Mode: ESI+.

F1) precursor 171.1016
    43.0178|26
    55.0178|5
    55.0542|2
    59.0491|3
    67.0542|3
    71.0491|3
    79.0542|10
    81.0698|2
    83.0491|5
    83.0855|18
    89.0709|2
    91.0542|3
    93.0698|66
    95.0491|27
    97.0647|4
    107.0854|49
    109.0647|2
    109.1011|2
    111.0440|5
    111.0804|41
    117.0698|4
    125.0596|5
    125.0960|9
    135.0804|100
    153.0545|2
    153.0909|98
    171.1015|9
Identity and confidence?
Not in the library, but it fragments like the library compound (CC=CC(CC(=O)O)CC(=O)O) offset by -1.9793 = +CH2 -O. Likely C9H14O3, observed as [M+H]+. The scaffold is a hypothesis. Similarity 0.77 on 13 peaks. Elutes at 3.6 min.
Fragment ions: 171.1015 = C9H15O3+ (precursor); 153.0909 = C9H13O2+; 135.0804 = C9H11O+; 125.0960 = C8H13O+; 111.0804 = C7H11O+; 109.0647 = C7H9O+; 107.0854 = C8H11+; 95.0491 = C6H7O+; 93.0698 = C7H9+; 91.0542 = C7H7+; 83.0855 = C6H11+; 83.0491 = C5H7O+; 81.0698 = C6H9+; 79.0542 = C6H7+

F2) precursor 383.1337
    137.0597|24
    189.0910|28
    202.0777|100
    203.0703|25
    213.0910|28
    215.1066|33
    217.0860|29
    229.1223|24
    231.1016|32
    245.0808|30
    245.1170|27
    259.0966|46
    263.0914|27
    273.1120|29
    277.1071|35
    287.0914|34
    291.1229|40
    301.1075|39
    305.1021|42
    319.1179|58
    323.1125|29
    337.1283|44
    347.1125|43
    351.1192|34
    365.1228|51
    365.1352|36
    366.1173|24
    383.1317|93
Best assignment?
The ion is C18H23O9+. Elutes at 3.7 min.
Fragment ions: 383.1317 = C18H23O9+ (precursor); 365.1228 = C18H21O8+; 347.1125 = C18H19O7+; 337.1283 = C17H21O7+; 323.1125 = C16H19O7+; 319.1179 = C17H19O6+; 305.1021 = C16H17O6+; 301.1075 = C17H17O5+; 291.1229 = C16H19O5+; 287.0914 = C16H15O5+; 277.1071 = C15H17O5+; 273.1120 = C16H17O4+; 263.0914 = C14H15O5+; 259.0966 = C15H15O4+; 245.1170 = C15H17O3+; 245.0808 = C14H13O4+; 231.1016 = C14H15O3+; 229.1223 = C15H17O2+; 217.0860 = C13H13O3+; 215.1066 = C14H15O2+; 213.0910 = C14H13O2+; 203.0703 = C12H11O3+; 189.0910 = C12H13O2+; 137.0597 = C8H9O2+

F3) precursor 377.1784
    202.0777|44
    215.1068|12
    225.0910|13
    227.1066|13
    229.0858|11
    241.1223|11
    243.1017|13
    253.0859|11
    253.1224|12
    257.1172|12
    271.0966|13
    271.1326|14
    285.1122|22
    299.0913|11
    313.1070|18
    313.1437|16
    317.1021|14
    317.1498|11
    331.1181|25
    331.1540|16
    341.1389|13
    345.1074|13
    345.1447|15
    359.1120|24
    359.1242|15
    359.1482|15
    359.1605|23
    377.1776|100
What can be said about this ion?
Unassigned. Elutes at 3.7 min.

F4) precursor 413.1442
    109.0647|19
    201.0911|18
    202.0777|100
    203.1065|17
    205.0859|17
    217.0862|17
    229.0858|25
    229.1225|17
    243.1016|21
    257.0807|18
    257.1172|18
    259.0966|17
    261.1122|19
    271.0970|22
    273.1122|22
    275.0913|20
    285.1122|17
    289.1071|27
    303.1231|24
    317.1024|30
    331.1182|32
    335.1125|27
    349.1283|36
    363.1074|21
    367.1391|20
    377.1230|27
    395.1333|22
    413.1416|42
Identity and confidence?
Ion C19H25O10+, likely [M+H]+ of C19H24O10; structure open. Elutes at 3.8 min.
Fragment ions: 413.1416 = C19H25O10+ (precursor); 395.1333 = C19H23O9+; 377.1230 = C19H21O8+; 367.1391 = C18H23O8+; 363.1074 = C18H19O8+; 349.1283 = C18H21O7+; 335.1125 = C17H19O7+; 331.1182 = C18H19O6+; 317.1024 = C17H17O6+; 303.1231 = C17H19O5+; 289.1071 = C16H17O5+; 285.1122 = C17H17O4+; 275.0913 = C15H15O5+; 273.1122 = C16H17O4+; 271.0970 = C16H15O4+; 261.1122 = C15H17O4+; 259.0966 = C15H15O4+; 257.1172 = C16H17O3+; 243.1016 = C15H15O3+; 229.1225 = C15H17O2+; 229.0858 = C14H13O3+; 217.0862 = C13H13O3+; 205.0859 = C12H13O3+; 203.1065 = C13H15O2+; 201.0911 = C13H13O2+; 109.0647 = C7H9O+

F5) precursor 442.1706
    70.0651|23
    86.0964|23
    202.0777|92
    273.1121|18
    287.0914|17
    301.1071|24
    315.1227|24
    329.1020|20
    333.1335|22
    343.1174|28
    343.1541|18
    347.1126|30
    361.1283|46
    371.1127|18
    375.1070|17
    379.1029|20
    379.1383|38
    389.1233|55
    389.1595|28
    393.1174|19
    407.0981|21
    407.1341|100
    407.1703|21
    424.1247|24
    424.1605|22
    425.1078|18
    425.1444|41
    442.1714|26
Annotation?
The ion is C20H28NO10+. Elutes at 3.8 min.
Fragment ions: 442.1714 = C20H28NO10+ (precursor); 425.1444 = C20H25O10+; 424.1605 = C20H26NO9+; 407.1341 = C20H23O9+; 393.1174 = C19H21O9+; 389.1233 = C20H21O8+; 379.1383 = C19H23O8+; 379.1029 = C18H19O9+; 375.1070 = C19H19O8+; 371.1127 = C20H19O7+; 361.1283 = C19H21O7+; 347.1126 = C18H19O7+; 343.1174 = C19H19O6+; 333.1335 = C18H21O6+; 329.1020 = C18H17O6+; 315.1227 = C18H19O5+; 301.1071 = C17H17O5+; 273.1121 = C16H17O4+

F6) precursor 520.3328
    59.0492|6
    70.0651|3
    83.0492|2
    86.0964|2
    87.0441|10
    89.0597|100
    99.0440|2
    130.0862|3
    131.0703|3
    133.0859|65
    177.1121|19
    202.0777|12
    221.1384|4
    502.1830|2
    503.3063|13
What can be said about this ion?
The ion is C22H50NO12+. Likely class: Organooxygen compounds. Elutes at 3.8 min.
Fragment ions: 503.3063 = C22H47O12+; 177.1121 = C8H17O4+; 133.0859 = C6H13O3+; 89.0597 = C4H9O2+; 87.0441 = C4H7O2+; 59.0492 = C3H7O+

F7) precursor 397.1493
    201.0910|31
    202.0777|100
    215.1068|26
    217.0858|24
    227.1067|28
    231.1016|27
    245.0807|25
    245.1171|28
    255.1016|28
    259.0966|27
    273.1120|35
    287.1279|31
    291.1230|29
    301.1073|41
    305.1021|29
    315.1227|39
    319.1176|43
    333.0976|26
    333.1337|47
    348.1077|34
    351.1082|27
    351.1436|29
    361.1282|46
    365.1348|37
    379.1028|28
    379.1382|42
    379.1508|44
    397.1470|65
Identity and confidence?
The ion is C19H25O9+. Elutes at 3.9 min.
Fragment ions: 397.1470 = C19H25O9+ (precursor); 379.1382 = C19H23O8+; 361.1282 = C19H21O7+; 351.1436 = C18H23O7+; 351.1082 = C17H19O8+; 333.1337 = C18H21O6+; 333.0976 = C17H17O7+; 319.1176 = C17H19O6+; 315.1227 = C18H19O5+; 305.1021 = C16H17O6+; 301.1073 = C17H17O5+; 291.1230 = C16H19O5+; 287.1279 = C17H19O4+; 273.1120 = C16H17O4+; 259.0966 = C15H15O4+; 255.1016 = C16H15O3+; 245.1171 = C15H17O3+; 245.0807 = C14H13O4+; 231.1016 = C14H15O3+; 227.1067 = C15H15O2+; 217.0858 = C13H13O3+; 215.1068 = C14H15O2+; 201.0910 = C13H13O2+

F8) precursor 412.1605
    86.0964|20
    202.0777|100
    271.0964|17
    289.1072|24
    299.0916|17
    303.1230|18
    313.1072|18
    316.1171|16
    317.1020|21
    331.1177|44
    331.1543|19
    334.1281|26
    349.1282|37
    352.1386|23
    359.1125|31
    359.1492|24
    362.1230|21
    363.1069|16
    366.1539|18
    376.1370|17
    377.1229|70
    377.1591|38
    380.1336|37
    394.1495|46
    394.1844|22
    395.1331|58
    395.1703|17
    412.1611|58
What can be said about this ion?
Best ion formula, uncertain: C19H26NO9+. Elutes at 3.9 min.
Fragment ions: 412.1611 = C19H26NO9+ (precursor); 395.1331 = C19H23O9+; 394.1495 = C19H24NO8+; 380.1336 = C18H22NO8+; 377.1229 = C19H21O8+; 366.1539 = C18H24NO7+; 363.1069 = C18H19O8+; 362.1230 = C18H20NO7+; 359.1125 = C19H19O7+; 352.1386 = C17H22NO7+; 349.1282 = C18H21O7+; 334.1281 = C17H20NO6+; 331.1177 = C18H19O6+; 317.1020 = C17H17O6+; 316.1171 = C17H18NO5+; 313.1072 = C18H17O5+; 303.1230 = C17H19O5+; 299.0916 = C17H15O5+; 289.1072 = C16H17O5+; 271.0964 = C16H15O4+; 86.0964 = C5H12N+

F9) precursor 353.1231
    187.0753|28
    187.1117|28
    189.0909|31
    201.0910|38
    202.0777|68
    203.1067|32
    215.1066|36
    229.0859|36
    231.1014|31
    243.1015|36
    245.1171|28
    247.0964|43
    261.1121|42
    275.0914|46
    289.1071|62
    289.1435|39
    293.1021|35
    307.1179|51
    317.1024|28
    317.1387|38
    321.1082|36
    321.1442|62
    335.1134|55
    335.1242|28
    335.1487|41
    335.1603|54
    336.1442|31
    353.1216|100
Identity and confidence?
Ion C17H21O8+, likely [M+H]+ of C17H20O8; structure open. Elutes at 3.9 min.
Fragment ions: 353.1216 = C17H21O8+ (precursor); 335.1134 = C17H19O7+; 317.1024 = C17H17O6+; 307.1179 = C16H19O6+; 293.1021 = C15H17O6+; 289.1071 = C16H17O5+; 275.0914 = C15H15O5+; 261.1121 = C15H17O4+; 247.0964 = C14H15O4+; 245.1171 = C15H17O3+; 243.1015 = C15H15O3+; 231.1014 = C14H15O3+; 229.0859 = C14H13O3+; 215.1066 = C14H15O2+; 203.1067 = C13H15O2+; 201.0910 = C13H13O2+; 189.0909 = C12H13O2+; 187.1117 = C13H15O+; 187.0753 = C12H11O2+

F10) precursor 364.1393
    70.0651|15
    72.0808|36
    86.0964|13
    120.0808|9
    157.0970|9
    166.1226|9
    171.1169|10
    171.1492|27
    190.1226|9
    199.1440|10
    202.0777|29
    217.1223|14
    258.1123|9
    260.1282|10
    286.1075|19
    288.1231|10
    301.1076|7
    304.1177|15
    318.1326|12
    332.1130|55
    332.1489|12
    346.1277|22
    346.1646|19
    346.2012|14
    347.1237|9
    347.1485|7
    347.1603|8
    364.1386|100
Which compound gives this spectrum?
Best ion formula, uncertain: C18H22NO7+. This ion alone may not settle the call. Elutes at 3.9 min.
Fragment ions: 364.1386 = C18H22NO7+ (precursor); 346.1277 = C18H20NO6+; 332.1130 = C17H18NO6+; 318.1326 = C17H20NO5+; 304.1177 = C16H18NO5+; 301.1076 = C17H17O5+; 288.1231 = C16H18NO4+; 286.1075 = C16H16NO4+; 260.1282 = C15H18NO3+; 258.1123 = C15H16NO3+; 217.1223 = C14H17O2+; 190.1226 = C12H16NO+; 171.1169 = C13H15+; 166.1226 = C10H16NO+; 120.0808 = C8H10N+; 86.0964 = C5H12N+; 72.0808 = C4H10N+; 70.0651 = C4H8N+

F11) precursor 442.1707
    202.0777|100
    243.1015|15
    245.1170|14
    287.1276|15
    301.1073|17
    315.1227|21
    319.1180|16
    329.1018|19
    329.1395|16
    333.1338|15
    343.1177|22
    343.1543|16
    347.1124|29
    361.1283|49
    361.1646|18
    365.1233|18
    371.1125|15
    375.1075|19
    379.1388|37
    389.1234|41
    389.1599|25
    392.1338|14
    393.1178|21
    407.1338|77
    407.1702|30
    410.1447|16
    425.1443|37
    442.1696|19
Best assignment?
Ion C20H28NO10+, likely [M+NH4]+ of C20H24O10; structure open. Elutes at 4.2 min.
Fragment ions: 442.1696 = C20H28NO10+ (precursor); 425.1443 = C20H25O10+; 410.1447 = C19H24NO9+; 407.1338 = C20H23O9+; 393.1178 = C19H21O9+; 392.1338 = C19H22NO8+; 389.1234 = C20H21O8+; 379.1388 = C19H23O8+; 375.1075 = C19H19O8+; 371.1125 = C20H19O7+; 365.1233 = C18H21O8+; 361.1283 = C19H21O7+; 347.1124 = C18H19O7+; 343.1177 = C19H19O6+; 333.1338 = C18H21O6+; 329.1018 = C18H17O6+; 319.1180 = C17H19O6+; 315.1227 = C18H19O5+; 301.1073 = C17H17O5+; 287.1276 = C17H19O4+; 245.1170 = C15H17O3+; 243.1015 = C15H15O3+

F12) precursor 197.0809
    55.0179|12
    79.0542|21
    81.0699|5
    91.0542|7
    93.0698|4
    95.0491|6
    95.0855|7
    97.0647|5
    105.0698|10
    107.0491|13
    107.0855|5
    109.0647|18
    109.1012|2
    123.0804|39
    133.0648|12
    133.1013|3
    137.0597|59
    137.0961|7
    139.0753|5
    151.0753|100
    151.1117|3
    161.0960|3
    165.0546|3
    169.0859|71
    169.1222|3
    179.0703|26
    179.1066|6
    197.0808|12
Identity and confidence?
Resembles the [M+H]+ spectrum of a known compound (CC(C(=O)O)=C1CCC2(C)CCC(=O)C(C)C2C1=O, m/z 265.1434); the precursor differs by -C5H8. So [M+H]+ of C10H12O4. The formula is firmer than the structure. Elutes at 4.2 min.
Fragment ions: 197.0808 = C10H13O4+ (precursor); 179.0703 = C10H11O3+; 169.0859 = C9H13O3+; 151.0753 = C9H11O2+; 137.0597 = C8H9O2+; 133.0648 = C9H9O+; 109.0647 = C7H9O+; 107.0855 = C8H11+; 107.0491 = C7H7O+; 105.0698 = C8H9+; 97.0647 = C6H9O+; 95.0855 = C7H11+; 95.0491 = C6H7O+; 93.0698 = C7H9+; 91.0542 = C7H7+; 81.0699 = C6H9+; 79.0542 = C6H7+; 55.0179 = C3H3O+

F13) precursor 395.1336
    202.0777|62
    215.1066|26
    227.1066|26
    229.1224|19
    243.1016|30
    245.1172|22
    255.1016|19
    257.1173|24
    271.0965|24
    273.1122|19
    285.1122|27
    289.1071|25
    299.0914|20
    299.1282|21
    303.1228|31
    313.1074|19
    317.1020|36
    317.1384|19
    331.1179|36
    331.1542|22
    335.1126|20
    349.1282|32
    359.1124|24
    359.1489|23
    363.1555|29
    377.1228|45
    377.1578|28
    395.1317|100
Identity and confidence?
The ion is C19H23O9+. Elutes at 4.2 min.
Fragment ions: 395.1317 = C19H23O9+ (precursor); 377.1228 = C19H21O8+; 359.1124 = C19H19O7+; 349.1282 = C18H21O7+; 335.1126 = C17H19O7+; 331.1179 = C18H19O6+; 317.1384 = C18H21O5+; 317.1020 = C17H17O6+; 313.1074 = C18H17O5+; 303.1228 = C17H19O5+; 299.1282 = C18H19O4+; 299.0914 = C17H15O5+; 289.1071 = C16H17O5+; 285.1122 = C17H17O4+; 273.1122 = C16H17O4+; 271.0965 = C16H15O4+; 257.1173 = C16H17O3+; 255.1016 = C16H15O3+; 245.1172 = C15H17O3+; 243.1016 = C15H15O3+; 229.1224 = C15H17O2+; 227.1066 = C15H15O2+; 215.1066 = C14H15O2+

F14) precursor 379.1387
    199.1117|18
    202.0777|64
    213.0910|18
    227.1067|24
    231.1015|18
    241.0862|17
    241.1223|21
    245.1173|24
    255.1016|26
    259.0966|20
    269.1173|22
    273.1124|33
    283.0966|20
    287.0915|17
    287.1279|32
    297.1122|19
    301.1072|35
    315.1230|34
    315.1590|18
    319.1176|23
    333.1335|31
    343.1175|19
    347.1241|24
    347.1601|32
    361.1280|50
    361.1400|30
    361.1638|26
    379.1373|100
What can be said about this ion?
The ion is C19H23O8+. Elutes at 4.3 min.
Fragment ions: 379.1373 = C19H23O8+ (precursor); 361.1280 = C19H21O7+; 343.1175 = C19H19O6+; 333.1335 = C18H21O6+; 319.1176 = C17H19O6+; 315.1230 = C18H19O5+; 301.1072 = C17H17O5+; 297.1122 = C18H17O4+; 287.1279 = C17H19O4+; 287.0915 = C16H15O5+; 283.0966 = C17H15O4+; 273.1124 = C16H17O4+; 269.1173 = C17H17O3+; 259.0966 = C15H15O4+; 255.1016 = C16H15O3+; 245.1173 = C15H17O3+; 241.1223 = C16H17O2+; 241.0862 = C15H13O3+; 231.1015 = C14H15O3+; 227.1067 = C15H15O2+; 213.0910 = C14H13O2+; 199.1117 = C14H15O+

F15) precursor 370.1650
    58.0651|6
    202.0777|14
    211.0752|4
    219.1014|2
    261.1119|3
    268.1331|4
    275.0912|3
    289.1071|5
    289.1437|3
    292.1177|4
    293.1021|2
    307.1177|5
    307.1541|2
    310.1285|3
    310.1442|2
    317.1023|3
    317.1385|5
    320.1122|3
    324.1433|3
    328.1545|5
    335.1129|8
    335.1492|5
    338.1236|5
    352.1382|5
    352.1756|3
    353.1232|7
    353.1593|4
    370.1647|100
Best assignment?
[M+H]+ of C21H23NO5: Diacetylmorphine (Heroin), CC(=O)Oc1ccc2c3c1OC1C(OC(C)=O)C=CC4C(C2)N(C)CCC341, or an isomer much like it. Elutes at 4.3 min.
Possible structures for C21H23NO5 [M+H]+ (probability): Diacetylmorphine (Heroin), CC(=O)Oc1ccc2c3c1OC1C(OC(C)=O)C=CC4C(C2)N(C)CCC341 0.12; not listed 0.88
Fragment ions: 370.1647 = C21H24NO5+ (precursor); 328.1545 = C19H22NO4+; 317.1385 = C18H21O5+; 310.1442 = C19H20NO3+; 292.1177 = C15H18NO5+; 289.1437 = C17H21O4+; 289.1071 = C16H17O5+; 275.0912 = C15H15O5+; 268.1331 = C17H18NO2+; 261.1119 = C15H17O4+; 219.1014 = C13H15O3+; 211.0752 = C14H11O2+; 58.0651 = C3H8N+

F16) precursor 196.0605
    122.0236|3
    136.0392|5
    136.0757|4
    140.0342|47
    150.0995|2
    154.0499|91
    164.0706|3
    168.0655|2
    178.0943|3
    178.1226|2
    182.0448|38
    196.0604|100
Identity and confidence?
Ion C9H10NO4+, likely [M+H]+ of C9H9NO4; structure open. Likely class: Pyridines and derivatives. Elutes at 4.4 min.
Possible structures for C9H9NO4 [M+H]+ (probability): COC(=O)c1cccc(C(=O)OC)n1 0.10; not listed 0.90
Fragment ions: 196.0604 = C9H10NO4+ (precursor); 182.0448 = C8H8NO4+; 154.0499 = C7H8NO3+; 140.0342 = C6H6NO3+; 136.0392 = C7H6NO2+

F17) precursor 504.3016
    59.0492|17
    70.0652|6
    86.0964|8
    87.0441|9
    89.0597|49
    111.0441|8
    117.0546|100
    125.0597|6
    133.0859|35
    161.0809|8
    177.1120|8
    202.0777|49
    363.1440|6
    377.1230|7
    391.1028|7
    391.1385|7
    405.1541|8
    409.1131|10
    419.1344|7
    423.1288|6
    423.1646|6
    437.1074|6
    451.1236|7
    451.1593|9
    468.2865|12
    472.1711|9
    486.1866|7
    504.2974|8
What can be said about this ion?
Ion C21H46NO12+, likely [M+NH4]+ of C21H42O12; structure open. Likely class: Carboxylic acids and derivatives. Elutes at 4.4 min.
Possible structures for C21H42O12 [M+NH4]+ (probability): COC(=O)COCCOCCOCCOCCOCCOCCOCCOCCOCCO 0.16; not listed 0.84
Fragment ions: 504.2974 = C21H46NO12+ (precursor); 177.1120 = C8H17O4+; 161.0809 = C7H13O4+; 133.0859 = C6H13O3+; 125.0597 = C7H9O2+; 117.0546 = C5H9O3+; 111.0441 = C6H7O2+; 89.0597 = C4H9O2+; 87.0441 = C4H7O2+; 59.0492 = C3H7O+

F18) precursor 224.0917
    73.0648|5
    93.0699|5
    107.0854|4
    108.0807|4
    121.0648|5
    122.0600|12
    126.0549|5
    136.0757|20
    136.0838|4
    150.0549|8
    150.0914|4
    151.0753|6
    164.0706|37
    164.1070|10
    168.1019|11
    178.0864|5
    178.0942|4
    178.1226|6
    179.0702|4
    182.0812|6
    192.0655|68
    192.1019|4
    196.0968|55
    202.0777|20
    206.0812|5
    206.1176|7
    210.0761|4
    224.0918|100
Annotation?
The ion is C11H14NO4+. Elutes at 4.4 min.
Fragment ions: 224.0918 = C11H14NO4+ (precursor); 210.0761 = C10H12NO4+; 206.0812 = C11H12NO3+; 196.0968 = C10H14NO3+; 192.0655 = C10H10NO3+; 182.0812 = C9H12NO3+; 179.0702 = C10H11O3+; 178.0864 = C10H12NO2+; 168.1019 = C9H14NO2+; 164.0706 = C9H10NO2+; 151.0753 = C9H11O2+; 150.0914 = C9H12NO+; 150.0549 = C8H8NO2+; 136.0757 = C8H10NO+; 126.0549 = C6H8NO2+; 122.0600 = C7H8NO+; 121.0648 = C8H9O+; 108.0807 = C7H10N+; 107.0854 = C8H11+; 93.0699 = C7H9+; 73.0648 = C4H9O+

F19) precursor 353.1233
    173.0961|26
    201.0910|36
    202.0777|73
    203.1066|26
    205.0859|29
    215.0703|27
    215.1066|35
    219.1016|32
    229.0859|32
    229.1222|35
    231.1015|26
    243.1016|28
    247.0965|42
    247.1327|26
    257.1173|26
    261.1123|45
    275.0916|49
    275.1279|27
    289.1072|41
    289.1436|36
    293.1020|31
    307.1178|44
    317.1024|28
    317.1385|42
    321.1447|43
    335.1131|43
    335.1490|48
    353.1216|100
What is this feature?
The ion is C17H21O8+. Elutes at 4.4 min.
Fragment ions: 353.1216 = C17H21O8+ (precursor); 335.1131 = C17H19O7+; 317.1024 = C17H17O6+; 307.1178 = C16H19O6+; 293.1020 = C15H17O6+; 289.1072 = C16H17O5+; 275.1279 = C16H19O4+; 275.0916 = C15H15O5+; 261.1123 = C15H17O4+; 257.1173 = C16H17O3+; 247.1327 = C15H19O3+; 247.0965 = C14H15O4+; 243.1016 = C15H15O3+; 231.1015 = C14H15O3+; 229.1222 = C15H17O2+; 229.0859 = C14H13O3+; 219.1016 = C13H15O3+; 215.1066 = C14H15O2+; 215.0703 = C13H11O3+; 205.0859 = C12H13O3+; 203.1066 = C13H15O2+; 201.0910 = C13H13O2+; 173.0961 = C12H13O+

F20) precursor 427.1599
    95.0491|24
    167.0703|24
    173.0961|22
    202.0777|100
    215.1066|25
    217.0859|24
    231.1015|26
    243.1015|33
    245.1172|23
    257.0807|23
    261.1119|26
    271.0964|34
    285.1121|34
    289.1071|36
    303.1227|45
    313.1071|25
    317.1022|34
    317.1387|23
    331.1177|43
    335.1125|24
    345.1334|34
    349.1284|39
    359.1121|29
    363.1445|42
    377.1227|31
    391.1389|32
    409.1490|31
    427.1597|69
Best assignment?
The ion is C20H27O10+. Elutes at 4.5 min.
Fragment ions: 427.1597 = C20H27O10+ (precursor); 409.1490 = C20H25O9+; 391.1389 = C20H23O8+; 377.1227 = C19H21O8+; 363.1445 = C19H23O7+; 359.1121 = C19H19O7+; 349.1284 = C18H21O7+; 345.1334 = C19H21O6+; 335.1125 = C17H19O7+; 331.1177 = C18H19O6+; 317.1387 = C18H21O5+; 317.1022 = C17H17O6+; 313.1071 = C18H17O5+; 303.1227 = C17H19O5+; 289.1071 = C16H17O5+; 285.1121 = C17H17O4+; 261.1119 = C15H17O4+; 245.1172 = C15H17O3+; 243.1015 = C15H15O3+; 231.1015 = C14H15O3+; 217.0859 = C13H13O3+; 215.1066 = C14H15O2+; 173.0961 = C12H13O+; 167.0703 = C9H11O3+; 95.0491 = C6H7O+

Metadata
Source given for the study: environmental samples
Preparation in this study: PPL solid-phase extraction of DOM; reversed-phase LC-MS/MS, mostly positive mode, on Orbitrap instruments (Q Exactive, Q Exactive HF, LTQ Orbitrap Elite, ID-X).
This injection: method: laboratory 19; material: marine dissolved organic matter, PPL extract; extract: PPL solid-phase extraction
Title: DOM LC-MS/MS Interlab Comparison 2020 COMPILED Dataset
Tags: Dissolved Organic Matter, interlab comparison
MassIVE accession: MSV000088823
